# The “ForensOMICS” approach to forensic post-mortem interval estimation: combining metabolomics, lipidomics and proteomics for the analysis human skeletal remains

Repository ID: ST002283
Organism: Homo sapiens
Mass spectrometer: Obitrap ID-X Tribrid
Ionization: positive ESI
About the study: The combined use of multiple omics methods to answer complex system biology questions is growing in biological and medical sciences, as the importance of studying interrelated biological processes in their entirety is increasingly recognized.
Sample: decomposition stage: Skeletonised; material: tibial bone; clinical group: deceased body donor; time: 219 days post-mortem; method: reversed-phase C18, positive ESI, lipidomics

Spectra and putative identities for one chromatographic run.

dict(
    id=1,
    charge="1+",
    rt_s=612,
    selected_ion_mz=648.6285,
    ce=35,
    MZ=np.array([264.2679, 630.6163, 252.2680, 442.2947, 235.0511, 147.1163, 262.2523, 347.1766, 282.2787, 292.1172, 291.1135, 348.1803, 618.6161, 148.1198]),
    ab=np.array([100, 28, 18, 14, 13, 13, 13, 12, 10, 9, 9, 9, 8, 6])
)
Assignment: Ion C42H82NO3+, likely [M+H]+ of C42H81NO3; structure open. Class: Sphingolipids.
Peaks:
m/z 147.1163 C11H15+
m/z 252.2680 C17H34N+
m/z 262.2523 C18H32N+
m/z 264.2679 C18H34N+
m/z 282.2787 C18H36NO+
m/z 618.6161 C41H80NO2+ loss of CH2O
m/z 630.6163 C42H80NO2+ loss of H2O

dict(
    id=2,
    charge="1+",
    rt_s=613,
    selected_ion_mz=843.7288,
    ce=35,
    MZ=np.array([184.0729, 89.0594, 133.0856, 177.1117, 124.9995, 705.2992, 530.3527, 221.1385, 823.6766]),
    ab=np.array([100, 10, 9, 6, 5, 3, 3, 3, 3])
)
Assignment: Ion C49H100N2O6P+, likely [M+H]+ of C49H99N2O6P; structure open.
Peaks:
m/z 124.9995 C2H6O4P+
m/z 184.0729 C5H15NO4P+

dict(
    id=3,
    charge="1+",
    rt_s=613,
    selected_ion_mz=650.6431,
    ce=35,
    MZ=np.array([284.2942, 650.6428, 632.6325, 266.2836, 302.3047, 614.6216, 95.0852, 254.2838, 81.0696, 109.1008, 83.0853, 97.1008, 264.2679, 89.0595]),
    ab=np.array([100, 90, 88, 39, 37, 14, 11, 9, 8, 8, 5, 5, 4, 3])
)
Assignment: The ion is C42H84NO3+. Class: Sphingolipids.
Peaks:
m/z 81.0696 C6H9+
m/z 83.0853 C6H11+
m/z 95.0852 C7H11+
m/z 97.1008 C7H13+
m/z 109.1008 C8H13+
m/z 254.2838 C17H36N+
m/z 264.2679 C18H34N+
m/z 266.2836 C18H36N+
m/z 284.2942 C18H38NO+
m/z 302.3047 C18H40NO2+
m/z 614.6216 C42H80NO+ loss of 2 H2O
m/z 632.6325 C42H82NO2+ loss of H2O
m/z 650.6428 precursor

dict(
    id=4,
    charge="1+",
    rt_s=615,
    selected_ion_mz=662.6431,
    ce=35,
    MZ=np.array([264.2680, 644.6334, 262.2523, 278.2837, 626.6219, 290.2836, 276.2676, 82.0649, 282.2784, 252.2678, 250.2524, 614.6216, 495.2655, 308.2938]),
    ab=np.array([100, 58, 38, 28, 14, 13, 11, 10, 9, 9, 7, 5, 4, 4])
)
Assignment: Level 3: Cer 43:2;O2 | C43H83NO3 | [M+H]+. Only the total of carbons and double bonds is known.
Peaks:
m/z 82.0649 C5H8N+
m/z 250.2524 C17H32N+
m/z 252.2678 C17H34N+
m/z 262.2523 C18H32N+
m/z 264.2680 C18H34N+
m/z 276.2676 C19H34N+
m/z 278.2837 C19H36N+
m/z 282.2784 C18H36NO+
m/z 290.2836 C20H36N+
m/z 614.6216 C42H80NO+ loss of CH4O2
m/z 626.6219 C43H80NO+ loss of 2 H2O
m/z 644.6334 C43H82NO2+ loss of H2O

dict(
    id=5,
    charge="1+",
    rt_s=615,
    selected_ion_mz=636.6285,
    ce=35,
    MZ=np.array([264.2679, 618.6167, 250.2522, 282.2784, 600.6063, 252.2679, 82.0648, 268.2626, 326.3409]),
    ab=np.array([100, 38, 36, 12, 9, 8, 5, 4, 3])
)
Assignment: Cer 41:1;O2, C41H81NO3, [M+H]+; ceramide by its class-specific fragments.
Peaks:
m/z 82.0648 C5H8N+
m/z 250.2522 C17H32N+
m/z 252.2679 C17H34N+
m/z 264.2679 C18H34N+
m/z 268.2626 C17H34NO+
m/z 282.2784 C18H36NO+
m/z 600.6063 C41H78NO+ loss of 2 H2O
m/z 618.6167 C41H80NO2+ loss of H2O

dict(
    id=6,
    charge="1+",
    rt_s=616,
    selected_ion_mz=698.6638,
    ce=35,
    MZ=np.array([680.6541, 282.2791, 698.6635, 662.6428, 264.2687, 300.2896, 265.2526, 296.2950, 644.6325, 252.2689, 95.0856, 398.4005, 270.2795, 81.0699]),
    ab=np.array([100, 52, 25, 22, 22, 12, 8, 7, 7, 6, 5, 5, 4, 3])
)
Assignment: Ion C43H88NO5+, likely [M+H]+ of C43H87NO5; structure open.
Peaks:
m/z 95.0856 C7H11+
m/z 264.2687 C18H34N+
m/z 265.2526 C18H33O+
m/z 282.2791 C18H36NO+
m/z 296.2950 C19H38NO+
m/z 300.2896 C18H38NO2+
m/z 644.6325 C43H82NO2+ loss of 3 H2O
m/z 662.6428 C43H84NO3+ loss of 2 H2O
m/z 680.6541 C43H86NO4+ loss of H2O
m/z 698.6635 precursor

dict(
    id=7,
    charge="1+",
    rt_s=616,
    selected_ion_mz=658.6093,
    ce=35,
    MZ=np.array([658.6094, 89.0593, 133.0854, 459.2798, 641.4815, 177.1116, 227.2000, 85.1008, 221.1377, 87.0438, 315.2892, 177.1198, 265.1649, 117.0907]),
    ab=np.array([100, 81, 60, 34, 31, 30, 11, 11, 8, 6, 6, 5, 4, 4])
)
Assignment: [M+Na]+ of Cer 41:1;O2, C41H81NO3. This ion alone may not settle the call.
Peaks:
m/z 85.1008 C6H13+
m/z 87.0438 C4H7O2+
m/z 117.0907 C6H13O2+
m/z 227.2000 C14H27O2+
m/z 315.2892 C19H39O3+
m/z 658.6094 precursor

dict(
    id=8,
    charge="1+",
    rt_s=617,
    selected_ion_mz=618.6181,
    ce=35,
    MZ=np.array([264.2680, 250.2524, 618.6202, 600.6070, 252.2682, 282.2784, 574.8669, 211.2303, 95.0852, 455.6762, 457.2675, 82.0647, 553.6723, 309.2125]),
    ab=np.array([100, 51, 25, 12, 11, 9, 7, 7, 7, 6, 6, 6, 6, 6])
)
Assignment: The ion is C41H80NO2+.
Peaks:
m/z 82.0647 C5H8N+
m/z 95.0852 C7H11+
m/z 250.2524 C17H32N+
m/z 252.2682 C17H34N+
m/z 264.2680 C18H34N+
m/z 282.2784 C18H36NO+
m/z 600.6070 C41H78NO+ loss of H2O
m/z 618.6202 precursor

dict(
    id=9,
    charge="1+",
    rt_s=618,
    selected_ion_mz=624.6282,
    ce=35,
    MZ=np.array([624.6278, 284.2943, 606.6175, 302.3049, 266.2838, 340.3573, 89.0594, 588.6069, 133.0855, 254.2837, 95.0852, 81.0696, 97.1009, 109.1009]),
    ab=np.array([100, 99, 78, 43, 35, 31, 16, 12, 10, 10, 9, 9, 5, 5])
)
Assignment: Lipid Cer 40:0;O2 (C40H81NO3, [M+H]+), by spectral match.
Peaks:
m/z 95.0852 C7H11+
m/z 97.1009 C7H13+
m/z 109.1009 C8H13+
m/z 254.2837 C17H36N+
m/z 266.2838 C18H36N+
m/z 284.2943 C18H38NO+
m/z 302.3049 C18H40NO2+
m/z 340.3573 C22H46NO+
m/z 588.6069 C40H78NO+ loss of 2 H2O
m/z 606.6175 C40H80NO2+ loss of H2O
m/z 624.6278 precursor

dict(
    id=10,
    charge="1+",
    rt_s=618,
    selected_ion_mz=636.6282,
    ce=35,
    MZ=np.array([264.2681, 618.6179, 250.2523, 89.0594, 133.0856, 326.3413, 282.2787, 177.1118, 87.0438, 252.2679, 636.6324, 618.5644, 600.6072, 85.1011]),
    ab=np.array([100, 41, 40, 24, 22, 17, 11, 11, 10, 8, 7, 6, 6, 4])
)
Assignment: [M+H]+ of Cer 41:1;O2, C41H81NO3.
Peaks:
m/z 87.0438 C4H7O2+
m/z 250.2523 C17H32N+
m/z 252.2679 C17H34N+
m/z 264.2681 C18H34N+
m/z 282.2787 C18H36NO+
m/z 326.3413 C21H44NO+
m/z 600.6072 C41H78NO+ loss of 2 H2O
m/z 618.6179 C41H80NO2+ loss of H2O
m/z 636.6324 precursor

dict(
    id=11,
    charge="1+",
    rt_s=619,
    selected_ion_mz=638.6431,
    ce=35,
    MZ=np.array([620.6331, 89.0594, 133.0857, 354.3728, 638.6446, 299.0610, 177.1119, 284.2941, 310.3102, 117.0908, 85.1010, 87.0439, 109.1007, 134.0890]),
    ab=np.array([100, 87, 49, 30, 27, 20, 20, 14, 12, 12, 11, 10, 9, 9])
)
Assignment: Ion C41H84NO3+, likely [M+H]+ of C41H83NO3; structure open. Class: Sphingolipids.
Peaks:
m/z 85.1010 C6H13+
m/z 87.0439 C4H7O2+
m/z 109.1007 C8H13+
m/z 117.0908 C6H13O2+
m/z 284.2941 C18H38NO+
m/z 310.3102 C20H40NO+
m/z 354.3728 C23H48NO+
m/z 620.6331 C41H82NO2+ loss of H2O
m/z 638.6446 precursor

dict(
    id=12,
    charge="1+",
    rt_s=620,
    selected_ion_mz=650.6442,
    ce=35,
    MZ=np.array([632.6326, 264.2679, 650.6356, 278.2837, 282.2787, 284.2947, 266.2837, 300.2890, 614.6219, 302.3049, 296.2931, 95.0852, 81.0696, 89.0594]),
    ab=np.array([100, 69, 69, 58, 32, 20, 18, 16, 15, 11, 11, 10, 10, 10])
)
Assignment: Level 3: Cer 42:1;O2 | C42H83NO3 | [M+H]+.
Peaks:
m/z 81.0696 C6H9+
m/z 95.0852 C7H11+
m/z 264.2679 C18H34N+
m/z 266.2837 C18H36N+
m/z 278.2837 C19H36N+
m/z 282.2787 C18H36NO+
m/z 284.2947 C18H38NO+
m/z 296.2931 C19H38NO+
m/z 300.2890 C18H38NO2+
m/z 302.3049 C18H40NO2+
m/z 614.6219 C42H80NO+ loss of 2 H2O
m/z 632.6326 C42H82NO2+ loss of H2O
m/z 650.6356 precursor

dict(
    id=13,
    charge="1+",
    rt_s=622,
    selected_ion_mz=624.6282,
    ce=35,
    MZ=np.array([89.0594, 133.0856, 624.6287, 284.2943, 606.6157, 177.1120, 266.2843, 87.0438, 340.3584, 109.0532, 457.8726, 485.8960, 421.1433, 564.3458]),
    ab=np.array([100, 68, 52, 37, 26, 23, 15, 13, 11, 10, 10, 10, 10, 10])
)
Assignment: Ion C40H82NO3+, likely [M+H]+ of C40H81NO3; structure open. Class: Sphingolipids.
Peaks:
m/z 87.0438 C4H7O2+
m/z 266.2843 C18H36N+
m/z 284.2943 C18H38NO+
m/z 606.6157 C40H80NO2+ loss of H2O
m/z 624.6287 precursor

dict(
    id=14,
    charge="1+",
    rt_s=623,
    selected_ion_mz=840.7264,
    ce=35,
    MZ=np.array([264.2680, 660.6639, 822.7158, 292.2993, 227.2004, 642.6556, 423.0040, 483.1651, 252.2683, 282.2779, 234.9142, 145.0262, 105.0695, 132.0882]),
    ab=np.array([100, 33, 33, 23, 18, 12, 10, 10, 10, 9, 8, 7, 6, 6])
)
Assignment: hexosylceramide; HexCer 18:1;O2/26:0; C50H97NO8; [M+H]+.
Peaks:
m/z 105.0695 C8H9+
m/z 227.2004 C14H27O2+
m/z 252.2683 C17H34N+
m/z 264.2680 C18H34N+
m/z 282.2779 C18H36NO+
m/z 292.2993 C20H38N+
m/z 660.6639 C44H86NO2+ loss of C6H12O6
m/z 822.7158 C50H96NO7+ loss of H2O

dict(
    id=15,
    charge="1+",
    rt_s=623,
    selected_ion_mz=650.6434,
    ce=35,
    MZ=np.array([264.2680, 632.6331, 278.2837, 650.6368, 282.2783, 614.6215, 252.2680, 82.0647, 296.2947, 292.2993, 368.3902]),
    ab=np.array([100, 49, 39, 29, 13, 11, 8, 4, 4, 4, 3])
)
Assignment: Cer 42:1;O2, C42H83NO3, [M+H]+; ceramide by its class-specific fragments.
Peaks:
m/z 82.0647 C5H8N+
m/z 252.2680 C17H34N+
m/z 264.2680 C18H34N+
m/z 278.2837 C19H36N+
m/z 282.2783 C18H36NO+
m/z 296.2947 C19H38NO+
m/z 614.6215 C42H80NO+ loss of 2 H2O
m/z 632.6331 C42H82NO2+ loss of H2O
m/z 650.6368 precursor

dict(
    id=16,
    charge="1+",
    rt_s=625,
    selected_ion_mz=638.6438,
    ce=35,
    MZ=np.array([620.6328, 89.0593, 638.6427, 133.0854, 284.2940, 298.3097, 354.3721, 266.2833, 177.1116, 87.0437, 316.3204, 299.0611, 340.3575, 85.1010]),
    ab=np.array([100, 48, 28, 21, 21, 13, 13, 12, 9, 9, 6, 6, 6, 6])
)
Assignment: Ion C41H84NO3+, likely [M+H]+ of C41H83NO3; structure open. Class: Sphingolipids.
Peaks:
m/z 85.1010 C6H13+
m/z 87.0437 C4H7O2+
m/z 266.2833 C18H36N+
m/z 284.2940 C18H38NO+
m/z 298.3097 C19H40NO+
m/z 316.3204 C19H42NO2+
m/z 340.3575 C22H46NO+
m/z 354.3721 C23H48NO+
m/z 620.6328 C41H82NO2+ loss of H2O
m/z 638.6427 precursor

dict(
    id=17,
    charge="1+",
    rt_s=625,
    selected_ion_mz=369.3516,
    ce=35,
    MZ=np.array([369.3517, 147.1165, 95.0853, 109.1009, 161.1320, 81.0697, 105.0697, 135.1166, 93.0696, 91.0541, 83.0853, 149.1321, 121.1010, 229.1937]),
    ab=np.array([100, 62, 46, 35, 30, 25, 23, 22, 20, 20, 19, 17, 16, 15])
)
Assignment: The ion is C27H45+. Class: Steroids and steroid derivatives.
Peaks:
m/z 81.0697 C6H9+
m/z 83.0853 C6H11+
m/z 91.0541 C7H7+
m/z 93.0696 C7H9+
m/z 95.0853 C7H11+
m/z 105.0697 C8H9+
m/z 109.1009 C8H13+
m/z 121.1010 C9H13+
m/z 135.1166 C10H15+
m/z 147.1165 C11H15+
m/z 149.1321 C11H17+
m/z 161.1320 C12H17+
m/z 229.1937 C17H25+ loss of C10H20
m/z 369.3517 precursor

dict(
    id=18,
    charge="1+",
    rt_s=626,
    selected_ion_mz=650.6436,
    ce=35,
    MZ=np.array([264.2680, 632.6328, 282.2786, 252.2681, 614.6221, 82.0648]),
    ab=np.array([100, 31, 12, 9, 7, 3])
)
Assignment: Cer 18:1;O2/24:0, C42H83NO3, [M+H]+; ceramide by its class-specific fragments.
Peaks:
m/z 252.2681 C17H34N+
m/z 264.2680 C18H34N+
m/z 282.2786 C18H36NO+
m/z 614.6221 C42H80NO+ loss of 2 H2O
m/z 632.6328 C42H82NO2+ loss of H2O

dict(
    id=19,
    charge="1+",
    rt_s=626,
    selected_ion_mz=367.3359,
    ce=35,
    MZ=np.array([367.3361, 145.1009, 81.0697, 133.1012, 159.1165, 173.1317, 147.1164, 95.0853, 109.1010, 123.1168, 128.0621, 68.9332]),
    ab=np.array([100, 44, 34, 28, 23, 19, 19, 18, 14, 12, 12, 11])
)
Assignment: The ion is C27H43+. Class: Steroids and steroid derivatives.
Peaks:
m/z 81.0697 C6H9+
m/z 95.0853 C7H11+
m/z 109.1010 C8H13+
m/z 123.1168 C9H15+
m/z 128.0621 C10H8+•
m/z 145.1009 C11H13+
m/z 147.1164 C11H15+
m/z 159.1165 C12H15+
m/z 173.1317 C13H17+ loss of C14H26
m/z 367.3361 precursor

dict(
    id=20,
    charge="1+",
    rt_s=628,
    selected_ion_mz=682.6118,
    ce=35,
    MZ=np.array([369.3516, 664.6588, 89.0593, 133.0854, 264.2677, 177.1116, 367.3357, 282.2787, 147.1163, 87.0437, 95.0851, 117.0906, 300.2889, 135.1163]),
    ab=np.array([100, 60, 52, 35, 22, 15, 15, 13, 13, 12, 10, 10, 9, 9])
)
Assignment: The ion is C45H80NO3+. Class: Steroids and steroid derivatives.
Peaks:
m/z 87.0437 C4H7O2+
m/z 95.0851 C7H11+
m/z 117.0906 C6H13O2+
m/z 135.1163 C10H15+
m/z 147.1163 C11H15+
m/z 264.2677 C18H34N+
m/z 282.2787 C18H36NO+
m/z 300.2889 C18H38NO2+
m/z 367.3357 C27H43+
m/z 369.3516 C27H45+

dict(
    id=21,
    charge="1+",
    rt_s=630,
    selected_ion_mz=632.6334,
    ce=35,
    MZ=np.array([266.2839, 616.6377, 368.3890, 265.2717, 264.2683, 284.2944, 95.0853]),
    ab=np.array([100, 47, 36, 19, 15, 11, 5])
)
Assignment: Ion C42H82NO2+, likely [M+H-H2O]+ of C42H83NO3; structure open.
Peaks:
m/z 95.0853 C7H11+
m/z 264.2683 C18H34N+
m/z 266.2839 C18H36N+
m/z 284.2944 C18H38NO+
m/z 368.3890 C24H50NO+

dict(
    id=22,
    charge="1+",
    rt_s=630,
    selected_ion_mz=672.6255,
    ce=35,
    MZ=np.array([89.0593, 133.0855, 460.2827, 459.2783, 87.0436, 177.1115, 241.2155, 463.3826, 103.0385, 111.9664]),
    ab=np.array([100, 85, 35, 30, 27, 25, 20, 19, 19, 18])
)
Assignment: [M+Na]+ of Cer 42:1;O2, C42H83NO3. This ion alone may not settle the call.
Peaks:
m/z 87.0436 C4H7O2+
m/z 103.0385 C4H7O3+
m/z 241.2155 C15H29O2+

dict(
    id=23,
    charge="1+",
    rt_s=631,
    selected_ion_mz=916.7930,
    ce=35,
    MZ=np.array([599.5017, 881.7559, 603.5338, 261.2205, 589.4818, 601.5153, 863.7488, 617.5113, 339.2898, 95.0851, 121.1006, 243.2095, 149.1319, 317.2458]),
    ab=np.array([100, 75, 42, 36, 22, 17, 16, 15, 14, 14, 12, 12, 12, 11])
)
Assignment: Level 3: C57H102O7 | [M+NH4]+ | TG 54:4;O or isomer.
Peaks:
m/z 121.1006 C9H13+
m/z 149.1319 C11H17+
m/z 243.2095 C18H27+
m/z 261.2205 C18H29O+
m/z 317.2458 C21H33O2+
m/z 339.2898 C24H37N+•
m/z 589.4818 C37H65O5+
m/z 599.5017 C39H67O4+
m/z 601.5153 C39H69O4+
m/z 603.5338 C39H71O4+
m/z 617.5113 C39H69O5+
m/z 863.7488 C57H99O5+ loss of 2 H2O + NH3
m/z 881.7559 C57H101O6+ loss of H2O + NH3

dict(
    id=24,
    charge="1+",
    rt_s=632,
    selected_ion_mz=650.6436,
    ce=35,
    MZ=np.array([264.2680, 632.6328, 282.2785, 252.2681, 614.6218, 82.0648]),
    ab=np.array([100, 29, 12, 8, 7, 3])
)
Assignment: Fragments are those of a ceramide. Mass fits Cer 18:1;O2/24:0, C42H83NO3, as [M+H]+.
Peaks:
m/z 252.2681 C17H34N+
m/z 264.2680 C18H34N+
m/z 282.2785 C18H36NO+
m/z 614.6218 C42H80NO+ loss of 2 H2O
m/z 632.6328 C42H82NO2+ loss of H2O

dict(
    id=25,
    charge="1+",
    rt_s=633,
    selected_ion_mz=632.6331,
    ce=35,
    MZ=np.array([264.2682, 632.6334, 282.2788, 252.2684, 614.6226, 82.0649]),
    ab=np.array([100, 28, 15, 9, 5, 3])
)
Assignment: The ion is C42H82NO2+. Class: Sphingolipids.
Peaks:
m/z 252.2684 C17H34N+
m/z 264.2682 C18H34N+
m/z 282.2788 C18H36NO+
m/z 614.6226 C42H80NO+ loss of H2O
m/z 632.6334 precursor

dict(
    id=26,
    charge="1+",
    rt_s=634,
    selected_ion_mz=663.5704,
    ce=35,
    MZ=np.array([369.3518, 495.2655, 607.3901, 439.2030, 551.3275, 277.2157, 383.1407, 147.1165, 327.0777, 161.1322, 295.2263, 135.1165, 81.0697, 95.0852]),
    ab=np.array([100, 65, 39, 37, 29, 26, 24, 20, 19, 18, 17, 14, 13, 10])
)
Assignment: Ion C45H75O3+, likely [M+H]+ of C45H74O3; structure open. Class: Steroids and steroid derivatives.
Peaks:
m/z 81.0697 C6H9+
m/z 95.0852 C7H11+
m/z 135.1165 C10H15+
m/z 147.1165 C11H15+
m/z 161.1322 C12H17+
m/z 277.2157 C18H29O2+
m/z 295.2263 C18H31O3+
m/z 369.3518 C27H45+

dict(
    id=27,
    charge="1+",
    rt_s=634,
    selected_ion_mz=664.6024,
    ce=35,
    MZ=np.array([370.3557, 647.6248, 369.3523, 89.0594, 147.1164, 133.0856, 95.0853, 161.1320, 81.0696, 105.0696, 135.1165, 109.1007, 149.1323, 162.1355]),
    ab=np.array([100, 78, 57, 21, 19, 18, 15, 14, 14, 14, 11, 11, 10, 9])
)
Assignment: [M+NH4]+ of CE 18:3, C45H74O2 (rule-based lipid annotation).
Peaks:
m/z 81.0696 C6H9+
m/z 95.0853 C7H11+
m/z 105.0696 C8H9+
m/z 109.1007 C8H13+
m/z 135.1165 C10H15+
m/z 147.1164 C11H15+
m/z 149.1323 C11H17+
m/z 161.1320 C12H17+

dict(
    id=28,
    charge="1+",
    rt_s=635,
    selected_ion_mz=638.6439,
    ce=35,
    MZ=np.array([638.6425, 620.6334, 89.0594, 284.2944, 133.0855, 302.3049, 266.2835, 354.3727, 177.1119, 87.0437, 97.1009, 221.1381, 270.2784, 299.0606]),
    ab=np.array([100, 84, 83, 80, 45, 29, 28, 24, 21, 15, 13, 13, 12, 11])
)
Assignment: Ion C41H84NO3+, likely [M+H]+ of C41H83NO3; structure open. Class: Sphingolipids.
Peaks:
m/z 87.0437 C4H7O2+
m/z 97.1009 C7H13+
m/z 266.2835 C18H36N+
m/z 270.2784 C17H36NO+
m/z 284.2944 C18H38NO+
m/z 302.3049 C18H40NO2+
m/z 354.3727 C23H48NO+
m/z 620.6334 C41H82NO2+ loss of H2O
m/z 638.6425 precursor

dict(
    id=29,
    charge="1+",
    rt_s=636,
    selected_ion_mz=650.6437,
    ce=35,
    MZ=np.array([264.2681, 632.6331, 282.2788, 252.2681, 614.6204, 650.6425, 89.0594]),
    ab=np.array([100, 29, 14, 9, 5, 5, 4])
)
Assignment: Fragments are those of a ceramide. Mass fits Cer 18:1;O2/24:0, C42H83NO3, as [M+H]+.
Peaks:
m/z 252.2681 C17H34N+
m/z 264.2681 C18H34N+
m/z 282.2788 C18H36NO+
m/z 614.6204 C42H80NO+ loss of 2 H2O
m/z 632.6331 C42H82NO2+ loss of H2O
m/z 650.6425 precursor

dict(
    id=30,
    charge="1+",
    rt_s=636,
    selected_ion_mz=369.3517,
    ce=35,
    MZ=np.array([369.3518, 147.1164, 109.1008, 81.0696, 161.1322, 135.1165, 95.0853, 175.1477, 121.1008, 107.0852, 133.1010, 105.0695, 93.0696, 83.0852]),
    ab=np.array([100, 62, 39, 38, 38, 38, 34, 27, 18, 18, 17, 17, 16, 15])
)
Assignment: The ion is C27H45+. Class: Steroids and steroid derivatives.
Peaks:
m/z 81.0696 C6H9+
m/z 83.0852 C6H11+
m/z 93.0696 C7H9+
m/z 95.0853 C7H11+
m/z 105.0695 C8H9+
m/z 107.0852 C8H11+
m/z 109.1008 C8H13+
m/z 121.1008 C9H13+
m/z 135.1165 C10H15+
m/z 147.1164 C11H15+
m/z 161.1322 C12H17+
m/z 175.1477 C13H19+ loss of C14H26
m/z 369.3518 precursor

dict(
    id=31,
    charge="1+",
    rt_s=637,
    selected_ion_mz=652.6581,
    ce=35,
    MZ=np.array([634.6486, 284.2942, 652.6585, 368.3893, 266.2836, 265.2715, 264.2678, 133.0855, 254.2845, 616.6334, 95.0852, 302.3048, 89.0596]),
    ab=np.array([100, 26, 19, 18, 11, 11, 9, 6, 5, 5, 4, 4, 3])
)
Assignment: [M+H]+ of Cer 42:0;O2, C42H85NO3; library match, given at the level the spectrum supports. Belongs to ceramide.
Peaks:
m/z 95.0852 C7H11+
m/z 266.2836 C18H36N+
m/z 284.2942 C18H38NO+
m/z 302.3048 C18H40NO2+
m/z 634.6486 C42H84NO2+ loss of H2O
m/z 652.6585 precursor

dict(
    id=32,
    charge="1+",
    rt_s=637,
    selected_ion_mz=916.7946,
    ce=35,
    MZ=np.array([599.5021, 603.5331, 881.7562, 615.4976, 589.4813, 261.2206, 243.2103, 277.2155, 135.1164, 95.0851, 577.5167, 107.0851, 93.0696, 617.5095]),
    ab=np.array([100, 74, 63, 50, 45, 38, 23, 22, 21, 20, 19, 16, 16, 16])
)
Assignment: Best ion formula, uncertain: C57H106NO7+.
Peaks:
m/z 93.0696 C7H9+
m/z 95.0851 C7H11+
m/z 107.0851 C8H11+
m/z 135.1164 C10H15+
m/z 243.2103 C18H27+
m/z 261.2206 C18H29O+
m/z 277.2155 C18H29O2+
m/z 577.5167 C37H69O4+
m/z 589.4813 C37H65O5+
m/z 599.5021 C39H67O4+
m/z 603.5331 C39H71O4+
m/z 615.4976 C39H67O5+
m/z 881.7562 C57H101O6+ loss of H2O + NH3

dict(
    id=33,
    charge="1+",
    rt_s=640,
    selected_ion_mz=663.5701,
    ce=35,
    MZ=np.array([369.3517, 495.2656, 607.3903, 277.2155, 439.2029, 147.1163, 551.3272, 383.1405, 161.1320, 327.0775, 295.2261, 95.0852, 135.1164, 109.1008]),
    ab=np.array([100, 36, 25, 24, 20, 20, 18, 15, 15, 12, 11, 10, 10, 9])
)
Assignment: Ion C45H75O3+, likely [M+H]+ of C45H74O3; structure open. Class: Steroids and steroid derivatives.
Peaks:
m/z 95.0852 C7H11+
m/z 109.1008 C8H13+
m/z 135.1164 C10H15+
m/z 147.1163 C11H15+
m/z 161.1320 C12H17+
m/z 277.2155 C18H29O2+
m/z 295.2261 C18H31O3+
m/z 369.3517 C27H45+
